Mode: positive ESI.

Spectrum(spectrum_id="F1", prec_mz=381.1173, precursor_charge="1+", mzs=[81.0341, 97.0289, 99.0445, 109.0287, 117.0338, 127.0391, 145.0284, 149.0597, 177.0547, 289.1794], intensities=[4, 6, 8, 9, 8, 12, 40, 3, 100, 4], annotation=["C5H5O+", "C5H5O2+", "C5H7O2+", "C6H5O2+", "C8H5O+", "C6H7O3+", "C9H5O2+", "", "C10H9O3+", ""])
-> Composition C18H21O9+; not identified further. Likely class: Cinnamic acids and derivatives. Estimated probability 0.99. Retention 9.4 min.
Candidates for C18H22O10 [M+H-H2O]+, with the chance of each: COc1cc(C=CC(=O)OCC2OC(O)C(O)C(OC(C)=O)C2O)ccc1O (in silico): 9%; COc1cc(C=CC(=O)OC2C(O)OC(CO)C(O)C2OC(C)=O)ccc1O: 5%; COc1cc(C=CC(=O)OCC2OC(O)C(O)C(O)C2OC(C)=O)ccc1O (in silico): 3%; not listed: 83%

Spectrum(spectrum_id="F2", prec_mz=177.0546, precursor_charge="1+", mzs=[79.0547, 91.0546, 95.0495, 103.0545, 105.0701, 107.0493, 115.0543, 118.0414, 119.0492, 119.0855, 123.0440, 133.0647, 133.1010, 136.0517, 137.0596, 146.0360, 147.0438, 161.0594, 161.0952, 164.0465], intensities=[3, 31, 4, 4, 24, 2, 4, 4, 55, 2, 5, 26, 5, 7, 3, 12, 100, 58, 2, 2], annotation=["", "C7H7+ loss of C3H2O3", "C6H7O+ loss of C4H2O2", "", "C8H9+ loss of C2O3", "", "C9H7+ loss of CH2O3", "", "C8H7O+ loss of C2H2O2", "", "C7H7O2+ loss of C3H2O", "C9H9O+ loss of CO2", "", "", "", "C9H6O2+•", "C9H7O2+ loss of CH2O", "", "", ""])
-> Composition C10H9O3+; not identified further. Estimated probability 1.00. Retention 9.3 min.

Spectrum(spectrum_id="F3", prec_mz=181.0858, precursor_charge="1+", mzs=[79.0549, 81.0705, 83.0497, 85.0766, 93.0704, 95.0496, 95.0860, 99.0445, 109.0651, 109.1015, 111.0444, 113.9639, 118.9676, 119.0857, 123.0443, 123.0806, 123.1169, 125.0599, 131.9743, 137.0597, 137.0961, 140.0468, 147.1167, 151.0390, 155.0704, 165.0910, 165.1274, 168.0764], intensities=[17, 42, 28, 19, 17, 100, 41, 19, 18, 19, 32, 27, 23, 19, 93, 40, 21, 17, 16, 17, 22, 39, 15, 15, 86, 17, 15, 15], annotation=["C6H7+", "C6H9+", "C5H7O+ loss of C5H6O2", "", "C7H9+ loss of C3H4O3", "C6H7O+ loss of C4H6O2", "C7H11+ loss of C3H2O3", "C5H7O2+ loss of C5H6O", "C7H9O+ loss of C3H4O2", "C8H13+ loss of C2O3", "C6H7O2+ loss of C4H6O", "", "", "C9H11+ loss of CH2O3", "C7H7O2+ loss of C3H6O", "C8H11O+ loss of C2H2O2", "", "C7H9O2+ loss of C3H4O", "", "C8H9O2+ loss of C2H4O", "C9H13O+ loss of CO2", "C7H8O3+•", "", "C8H7O3+ loss of C2H6", "C8H11O3+ loss of C2H2", "", "", ""])
-> Composition C10H13O3+; not identified further. Estimated probability 1.00. Retention 9.4 min.

Spectrum(spectrum_id="F4", prec_mz=704.2400, precursor_charge="1+", mzs=[81.0340, 97.0288, 99.0445, 109.0287, 117.0337, 127.0391, 145.0284, 169.0495, 177.0547, 321.0975, 381.1181], intensities=[3, 3, 5, 14, 3, 17, 24, 3, 100, 2, 14], annotation=["", "", "C5H7O2+", "C6H5O2+", "", "C6H7O3+", "C9H5O2+", "", "C10H9O3+", "", "C18H21O9+"])
-> Likely formula C30H38O18 ([M+NH4]+, ion C30H42NO18+). Likely class: Carboxylic acids and derivatives. Estimated probability 0.99. Retention 9.4 min.
Candidates for C30H38O18 [M+NH4]+, with the chance of each: COc1cc(C=CC(=O)OCC2OC(COC(C)=O)(OC3OC(COC(C)=O)C(OC(C)=O)C(O)C3OC(C)=O)C(O)C2O)ccc1O: 8%; COc1cc(C=CC(=O)OC2C(O)C(CO)OC2(COC(C)=O)OC2OC(COC(C)=O)C(O)C(OC(C)=O)C2OC(C)=O)ccc1O: 6%; COc1cc(C=CC(=O)OC2C(O)C(CO)OC2(COC(C)=O)OC2OC(COC(C)=O)C(OC(C)=O)C(OC(C)=O)C2O)ccc1O (in silico): 4%; not listed: 82%

Spectrum(spectrum_id="F5", prec_mz=291.1950, precursor_charge="1+", mzs=[79.0548, 81.0705, 85.0653, 91.0547, 93.0704, 95.0496, 95.0860, 105.0702, 107.0859, 109.0651, 109.1015, 111.0808, 119.0858, 121.1014, 123.0807, 125.0963, 131.0857, 133.1012, 137.0961, 145.1012, 149.0961, 151.1117, 159.1168, 163.1118, 173.1322, 177.1275, 275.1628, 275.2007], intensities=[43, 66, 28, 52, 74, 57, 100, 49, 43, 28, 37, 27, 43, 30, 32, 39, 36, 34, 41, 30, 33, 74, 30, 29, 26, 27, 39, 77], annotation=["C6H7+", "C6H9+", "C5H9O+", "C7H7+", "C7H9+", "C6H7O+", "C7H11+", "C8H9+", "C8H11+", "C7H9O+", "C8H13+", "C7H11O+", "C9H11+", "C9H13+", "C8H11O+", "", "C10H11+", "C10H13+", "C9H13O+", "C11H13+", "C10H13O+", "C10H15O+", "C12H15+", "C11H15O+", "", "C12H17O+", "", ""])
-> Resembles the [M+H]+ spectrum of FA 18:4 (m/z 277.2162); the precursor differs by +O -H2. That gives C18H26O3 ([M+H]+). Treat the relationship as a lead only. Retention 9.3 min.

Spectrum(spectrum_id="F6", prec_mz=224.1620, precursor_charge="1+", mzs=[71.0498, 81.0705, 83.0496, 83.0861, 91.0546, 93.0704, 95.0496, 95.0860, 97.0653, 97.1016, 99.0445, 105.0703, 107.0858, 109.0651, 109.1015, 111.0808, 119.0858, 121.1014, 123.0806, 133.1011, 135.0806, 147.1168, 149.0961, 161.0962, 169.0863, 184.1696, 189.1269, 207.1353], intensities=[19, 33, 14, 100, 15, 15, 33, 27, 20, 29, 59, 19, 24, 21, 18, 14, 20, 26, 23, 14, 13, 20, 46, 13, 25, 88, 14, 28], annotation=["C4H7O+", "C6H9+", "C5H7O+", "C6H11+", "C7H7+", "C7H9+", "C6H7O+", "C7H11+", "C6H9O+", "C7H13+", "C5H7O2+", "C8H9+", "C8H11+", "C7H9O+", "C8H13+", "C7H11O+", "C9H11+", "C9H13+", "C8H11O+", "C10H13+ loss of CH10NNaO2", "", "C11H15+ loss of H8NNaO2", "", "", "", "C11H22NO+ loss of HNaO", "", "C11H20NaO2+ loss of NH3"])
-> Composition C11H23NNaO2+; not identified further. This ion alone may not settle the call. Estimated probability 0.93. Retention 9.3 min.

Spectrum(spectrum_id="F7", prec_mz=331.1170, precursor_charge="1+", mzs=[81.0706, 86.0970, 91.0547, 93.0705, 97.0289, 105.0703, 109.0651, 119.0857, 120.0810, 137.0597, 149.0598, 161.0597, 165.0699, 181.0645, 193.0648, 210.0676, 213.0909, 221.0598, 225.0909, 238.0621, 253.0859, 270.0854, 281.0805, 285.1119, 301.1057, 313.1072, 316.0903, 331.1149], intensities=[14, 20, 25, 13, 11, 13, 14, 10, 46, 46, 13, 49, 21, 17, 22, 23, 11, 31, 59, 11, 100, 11, 12, 40, 13, 33, 17, 25], annotation=["C6H9+", "", "C7H7+", "C7H9+", "C5H5O2+", "C8H9+", "C7H9O+", "C9H11+", "", "C8H9O2+", "C9H9O2+", "C10H9O2+", "C13H9+", "C13H9O+", "C14H9O+", "C14H10O2+•", "C14H13O2+", "C15H9O2+", "C15H13O2+", "C15H10O3+•", "C16H13O3+ loss of C2H6O3", "", "C17H13O4+ loss of CH6O2", "C17H17O4+ loss of CH2O2", "", "C18H17O5+ loss of H2O", "", "C18H19O6+ precursor"])
-> Level 4: C18H18O6 | [M+H]+. Retention 9.5 min.

Spectrum(spectrum_id="F8", prec_mz=421.1505, precursor_charge="1+", mzs=[104.0498, 107.0494, 112.0634, 125.0712, 130.0652, 148.0757, 150.0914, 160.0757, 175.0502, 176.0706, 188.0706, 191.1178, 204.0895, 217.0970, 219.1128, 245.0921, 246.0997, 247.1076, 421.1501], intensities=[2, 2, 4, 2, 10, 4, 14, 15, 5, 9, 41, 11, 3, 4, 56, 3, 2, 100, 12], annotation=["C7H6N+", "C7H7O+", "", "C6H9N2O+", "C9H8N+ indolylmethyl (quinolinium)", "C9H10NO+", "C9H12NO+", "C10H10NO+", "C9H7N2O2+", "C10H10NO2+", "C11H10NO2+", "C11H15N2O+", "", "C12H13N2O2+", "C12H15N2O2+", "C13H13N2O3+", "", "C13H15N2O3+", "C22H21N4O5+ precursor"])
-> C22H20N4O5, [M+H]+, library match (level 2). SMILES CN1C(=O)C(Cc2c[nH]c3cccc([N+](=O)[O-])c23)N(C)C(=O)C1=Cc1cccc(O)c1. Retention 9.5 min.

Spectrum(spectrum_id="F9", prec_mz=341.1383, precursor_charge="1+", mzs=[86.0970, 91.0547, 105.0702, 119.0857, 122.0365, 129.0700, 133.0648, 137.0597, 147.0441, 147.0804, 161.0596, 162.0674, 175.0753, 187.0754, 191.0854, 199.0752, 203.0856, 211.1442, 219.0803, 231.0806, 247.0751, 248.0830, 251.1066, 259.0751, 263.1067, 279.1016, 291.1011, 311.1273], intensities=[16, 6, 11, 5, 5, 5, 5, 100, 5, 5, 20, 8, 41, 12, 6, 9, 5, 11, 10, 7, 5, 5, 14, 5, 5, 9, 8, 8], annotation=["", "C7H7+", "C8H9+", "C9H11+", "", "C10H9+", "C9H9O+", "C8H9O2+", "C9H7O2+", "C10H11O+", "C10H9O2+", "", "C11H11O2+", "C12H11O2+", "C15H11+", "C13H11O2+", "C16H11+", "", "C16H11O+", "C17H11O+", "C17H11O2+ loss of C3H10O3", "", "C17H15O2+ loss of C3H6O3", "C18H11O2+ loss of C2H10O3", "C18H15O2+ loss of C2H6O3", "C18H15O3+ loss of C2H6O2", "", ""])
-> The ion is best explained as C20H21O5+. Retention 9.2 min.

Spectrum(spectrum_id="F10", prec_mz=229.1546, precursor_charge="1+", mzs=[71.0498, 79.0547, 81.0705, 83.0861, 85.0653, 91.0547, 93.0703, 95.0860, 97.1016, 99.0444, 109.0651, 109.1015, 111.0808, 119.0859, 123.1170, 127.0393, 137.0961, 141.1274, 155.1063, 158.1538, 166.1218, 168.1381, 173.1172, 184.1332, 187.1886, 188.1474], intensities=[9, 3, 62, 41, 4, 5, 3, 9, 7, 3, 4, 45, 3, 4, 100, 3, 3, 25, 4, 11, 2, 9, 11, 79, 3, 7], annotation=["C4H7O+", "", "C6H9+", "C6H11+", "C5H9O+", "C7H7+", "", "C7H11+", "C7H13+", "", "", "C8H13+", "", "C9H11+", "C9H15+", "", "", "C9H17O+ loss of C2H4N2O2", "C9H15O2+ loss of C2H6N2O", "C9H20NO+ loss of C2HNO2", "", "C10H18NO+ loss of CH3NO2", "C9H17O3+ loss of C2H4N2", "C10H18NO2+ loss of CH3NO", "", ""])
-> Ion formula probably C11H21N2O3+. Estimated probability 0.86. Retention 9.2 min.

Spectrum(spectrum_id="F11", prec_mz=141.0909, precursor_charge="1+", mzs=[71.0134, 71.0498, 79.0548, 81.0341, 81.0705, 85.0290, 85.0653, 93.0704, 95.0497, 95.0860, 99.0444, 99.0808, 105.0703, 113.0964, 123.0806, 141.0910], intensities=[6, 4, 7, 9, 64, 47, 47, 7, 3, 100, 7, 5, 2, 22, 15, 23], annotation=["C3H3O2+ loss of C5H10", "", "C6H7+ loss of C2H6O2", "C5H5O+ loss of C3H8O", "C6H9+ loss of C2H4O2", "C4H5O2+ loss of C4H8", "C5H9O+ loss of C3H4O", "C7H9+ loss of CH4O2", "", "C7H11+ loss of CH2O2", "C5H7O2+ loss of C3H6", "C6H11O+ loss of C2H2O", "", "C7H13O+ loss of CO", "C8H11O+ loss of H2O", "C8H13O2+ precursor"])
-> Composition C8H13O2+; not identified further. Estimated probability 1.00. Retention 9.3 min.
Candidates, with the chance of each: 3-(oxan-2-yl)propanoic acid, O=C(O)CCC1CCCCO1 as [M+H-H2O]+: 22%; Dimedone, CC1(C)CC(=O)CC(=O)C1 as [M+H]+: 10%; 5-(1-hydroxy-2-methylpropyl)oxolan-2-one, CC(C)C(O)C1CCC(=O)O1 as [M+H-H2O]+: 6%; not listed: 62%

Spectrum(spectrum_id="F12", prec_mz=313.1065, precursor_charge="1+", mzs=[79.0548, 81.0705, 91.0547, 93.0704, 95.0496, 95.0860, 99.0446, 105.0703, 107.0859, 109.0652, 137.0598, 151.0390, 155.0315, 159.0654, 161.0597, 162.0674, 165.0699, 181.0473, 193.0649, 210.0677, 221.0596, 225.0911, 238.0624, 253.0858, 254.0940, 272.1231, 281.0807, 285.1122], intensities=[10, 15, 10, 9, 12, 15, 13, 16, 9, 8, 32, 42, 11, 15, 45, 15, 20, 12, 23, 24, 34, 59, 12, 100, 9, 22, 40, 32], annotation=["C6H7+", "C6H9+", "C7H7+", "C7H9+", "C6H7O+", "C7H11+", "C5H7O2+", "C8H9+", "C8H11+", "C7H9O+", "C8H9O2+", "C8H7O3+", "", "C7H11O4+", "C10H9O2+", "C10H10O2+•", "C13H9+", "", "C14H9O+", "C14H10O2+•", "C15H9O2+ loss of C3H8O3", "C15H13O2+ loss of C3H4O3", "C15H10O3+•", "C16H13O3+ loss of C2H4O2", "", "", "C17H13O4+ loss of CH4O", "C17H17O4+ loss of CO"])
-> Composition C18H17O5+; not identified further. Estimated probability 1.00. Co-elutes with F7, which gives this ion as a fragment: possibly formed in the source. Retention 9.5 min.

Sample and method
Mass spectrometer: Q Exactive
This injection: run type: medium control; extract: ethyl acetate; medium: OBA agar
Project: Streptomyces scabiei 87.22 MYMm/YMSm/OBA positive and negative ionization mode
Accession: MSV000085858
